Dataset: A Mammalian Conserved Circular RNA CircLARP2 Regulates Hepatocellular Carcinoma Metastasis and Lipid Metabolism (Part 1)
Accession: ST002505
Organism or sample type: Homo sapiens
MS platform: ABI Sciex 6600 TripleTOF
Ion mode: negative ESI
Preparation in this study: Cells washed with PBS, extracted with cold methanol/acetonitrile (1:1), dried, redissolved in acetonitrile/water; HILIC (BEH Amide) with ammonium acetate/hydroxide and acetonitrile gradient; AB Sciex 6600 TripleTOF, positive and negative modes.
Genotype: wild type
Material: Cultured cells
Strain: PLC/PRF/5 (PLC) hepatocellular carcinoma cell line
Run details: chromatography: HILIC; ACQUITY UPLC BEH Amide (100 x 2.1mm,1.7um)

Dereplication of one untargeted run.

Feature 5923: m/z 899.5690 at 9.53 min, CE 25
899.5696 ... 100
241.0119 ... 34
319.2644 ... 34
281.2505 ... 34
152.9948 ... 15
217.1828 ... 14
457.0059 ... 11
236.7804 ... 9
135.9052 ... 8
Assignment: Fragments are those of a phosphatidylinositol. Mass fits PI 18:1_21:3, C48H85O13P, as [M-H]-. Chain lengths come from the fragments; sn-positions and double-bond positions are open.
Assigned peaks: 899.5696 = C48H84O13P- precursor | 319.2644 = C21H35O2- | 281.2505 = C18H33O2- | 241.0119 = C6H10O8P-

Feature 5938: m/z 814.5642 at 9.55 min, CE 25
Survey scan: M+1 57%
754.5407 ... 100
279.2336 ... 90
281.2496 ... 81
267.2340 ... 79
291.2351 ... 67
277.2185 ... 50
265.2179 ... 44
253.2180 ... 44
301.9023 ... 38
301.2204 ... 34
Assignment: Fragments are those of a phosphatidylcholine. Mass fits PC 35:3, C43H80NO8P, as [M+HCOO]-.
Assigned peaks: 754.5407 = C42H77NO8P- loss of C2H4O2 | 281.2496 = C18H33O2- | 279.2336 = C18H31O2- | 277.2185 = C18H29O2- | 267.2340 = C17H31O2- | 265.2179 = C17H29O2- | 253.2180 = C16H29O2-

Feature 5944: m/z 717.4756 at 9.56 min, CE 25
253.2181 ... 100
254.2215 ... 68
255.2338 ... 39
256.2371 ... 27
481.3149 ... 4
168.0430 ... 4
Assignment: Tentative composition C38H70O10P-.
Assigned peaks: 255.2338 = C16H31O2- | 253.2181 = C16H29O2-

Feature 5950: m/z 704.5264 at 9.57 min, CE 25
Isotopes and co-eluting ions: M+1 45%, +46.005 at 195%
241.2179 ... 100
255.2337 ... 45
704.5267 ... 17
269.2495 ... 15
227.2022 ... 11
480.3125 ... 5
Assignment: Ion formula C38H75NO8P-; adduct and structure open.
Assigned peaks: 704.5267 = C38H75NO8P- precursor | 480.3125 = C23H47NO7P- | 269.2495 = C17H33O2- | 255.2337 = C16H31O2- | 241.2179 = C15H29O2- | 227.2022 = C14H27O2-

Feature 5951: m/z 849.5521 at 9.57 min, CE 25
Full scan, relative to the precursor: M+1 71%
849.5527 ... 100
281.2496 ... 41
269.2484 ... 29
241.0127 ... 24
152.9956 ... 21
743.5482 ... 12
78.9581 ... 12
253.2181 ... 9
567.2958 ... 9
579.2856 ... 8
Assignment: PI 17:0_18:1, C44H83O13P, [M-H]-; phosphatidylinositol by its class-specific fragments.
Assigned peaks: 849.5527 = C44H82O13P- precursor | 567.2958 = C26H48O11P- | 281.2496 = C18H33O2- | 253.2181 = C16H29O2- | 241.0127 = C6H10O8P- | 152.9956 = C3H6O5P-
